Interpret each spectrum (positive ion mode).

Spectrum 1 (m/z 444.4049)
57.0700:6[C4H9+] 71.0857:13[C5H11+] 121.1012:9[C9H13+] 139.1118:22[C9H15O+] 185.1172:75[C10H17O3+] 203.1278:100[C10H19O4+]
-> The ion is C26H54NO4+. Class: Fatty Acyls. Observed at 1965 s.

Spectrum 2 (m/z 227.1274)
55.0178:11[C3H3O+] 55.0542:100[C4H7+] 69.0699:4[C5H9+] 73.0283:23[C3H5O2+] 83.0854:50[C6H11+]
-> C12H19O4+; most likely C12H18O4 as [M+H]+. No structure assigned. Observed at 1971 s.
Structure candidates for C12H18O4 [M+H]+, most likely first: 1,6-Bis(acryloyloxy)hexane, C=CC(=O)OCCCCCCOC(=O)C=C (0.49); (3-methyl-5-prop-2-enoyloxypentyl) prop-2-enoate, C=CC(=O)OCCC(C)CCOC(=O)C=C (0.07); 2-prop-2-enoyloxyhexyl prop-2-enoate, C=CC(=O)OCC(CCCC)OC(=O)C=C (0.04); 5-prop-2-enoyloxyhexyl prop-2-enoate, C=CC(=O)OCCCCC(C)OC(=O)C=C (0.04); other (0.36)

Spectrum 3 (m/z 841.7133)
86.0961:5[C5H12N+] 184.0730:100[C5H15NO4P+] 185.0763:20 186.0776:7
-> [M+H]+ of SM 44:2;O2, C49H97N2O6P (rule-based lipid annotation). Observed at 1970 s.

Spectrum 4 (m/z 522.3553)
86.0963:4[C5H12N+] 104.1067:64[C5H14NO+] 184.0731:100[C5H15NO4P+] 504.3501:4 522.3559:9[C26H53NO7P+ precursor]
-> lysophosphatidylcholine; LPC 18:1; C26H52NO7P; [M+H]+. Observed at 1968 s.

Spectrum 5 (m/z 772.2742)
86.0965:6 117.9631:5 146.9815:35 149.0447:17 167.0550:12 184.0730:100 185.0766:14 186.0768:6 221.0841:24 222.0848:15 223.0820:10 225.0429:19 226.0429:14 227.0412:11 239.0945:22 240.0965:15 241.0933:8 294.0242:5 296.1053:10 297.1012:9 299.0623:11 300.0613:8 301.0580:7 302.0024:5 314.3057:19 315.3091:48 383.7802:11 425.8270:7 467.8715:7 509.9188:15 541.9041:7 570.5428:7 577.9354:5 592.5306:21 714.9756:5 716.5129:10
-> No confident match or formula. Observed at 1968 s.

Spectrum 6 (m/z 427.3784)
57.0697:13[C4H9+] 71.0852:23[C5H11+] 72.0886:6 81.0695:5[C6H9+] 121.1007:19[C9H13+] 122.1040:11 139.1111:44[C9H15O+] 140.1145:22 149.0957:4[C10H13O+] 157.1221:4[C9H17O2+] 185.1165:73[C10H17O3+] 186.1200:46 203.1270:100[C10H19O4+] 204.1305:63
-> C26H51O4+; most likely C26H50O4 as [M+H]+. No structure assigned. Class: Fatty Acyls. Observed at 1966 s.
Structure candidates for C26H50O4 [M+H]+, most likely first: bis (2ethylhexyl) sebacate, CCCCC(CC)COC(=O)CCCCCCCCC(=O)OCC(CC)CCCC (0.10); Dioctyl sebacate, CCCCCCCCOC(=O)CCCCCCCCC(=O)OCCCCCCCC (0.10); bis(6-methylheptyl) decanedioate, CC(C)CCCCCOC(=O)CCCCCCCCC(=O)OCCCCCC(C)C (0.03); other (0.77)

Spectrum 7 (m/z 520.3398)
86.0965:6[C5H12N+] 102.1275:7[C6H16N+] 104.1068:64[C5H14NO+] 184.0732:100[C5H15NO4P+] 520.3428:14[C26H51NO7P+ precursor]
-> Lipid: LPC 18:2 (C26H50NO7P, [M+H]+). Observed at 1964 s.

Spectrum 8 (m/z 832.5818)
86.0962:10[C5H12N+] 146.9813:16 184.0731:100[C5H15NO4P+] 355.0717:6[C19H16O5P+] 649.5187:25[C43H69O4+] 773.5115:6[C45H74O8P+]
-> C48H83NO8P+; most likely C48H82NO8P as [M+H]+. No structure assigned. Class: Glycerophospholipids. Observed at 1970 s.

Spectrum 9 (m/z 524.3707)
104.1067:70[C5H14NO+] 184.0731:100[C5H15NO4P+] 506.3625:6 524.3732:17[C26H55NO7P+ precursor]
-> Level 3: LPC 18:0 | C26H54NO7P | [M+H]+. Observed at 1972 s.

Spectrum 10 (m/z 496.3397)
104.1067:61[C5H14NO+] 105.1100:14 184.0729:100[C5H15NO4P+] 185.0763:26 479.3334:5
-> Level 3: LPC 16:0 | C24H50NO7P | [M+H]+. Branching and the place of the chain on the backbone are not determined. Observed at 1967 s.

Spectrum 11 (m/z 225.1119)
55.0178:100[C3H3O+] 79.0540:17[C6H7+] 81.0697:38[C6H9+] 105.0332:30[C7H5O+]
-> C12H17O4+; most likely C12H16O4 as [M+H]+. No structure assigned. Observed at 1967 s.
Structure candidates for C12H16O4 [M+H]+, most likely first: (2-prop-2-enoyloxycyclohexyl) prop-2-enoate, C=CC(=O)OC1CCCCC1OC(=O)C=C (0.10); (4-prop-2-enoyloxycyclohexyl) prop-2-enoate, C=CC(=O)OC1CCC(OC(=O)C=C)CC1 (0.08); (3-prop-2-enoyloxycyclohexyl) prop-2-enoate, C=CC(=O)OC1CCCC(OC(=O)C=C)C1 (0.03); other (0.79)

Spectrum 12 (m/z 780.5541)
86.0964:16[C5H12N+] 146.9816:46[C2H5NaO4P+] 184.0730:100 264.2672:4[C18H34N+] 575.5020:16[C37H67O4+] 597.4837:47 656.6200:9 721.4755:17[C39H71NaO8P+] 780.5527:13[C42H80NNaO8P+ precursor]
-> The ion is C42H80NNaO8P+. Class: Glycerophospholipids. Observed at 1972 s.

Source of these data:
Source: Homo sapiens
Instrument: Orbitrap Eclipse
Sample metadata: material: plasma (NIST SRM 1950 reference material)
Data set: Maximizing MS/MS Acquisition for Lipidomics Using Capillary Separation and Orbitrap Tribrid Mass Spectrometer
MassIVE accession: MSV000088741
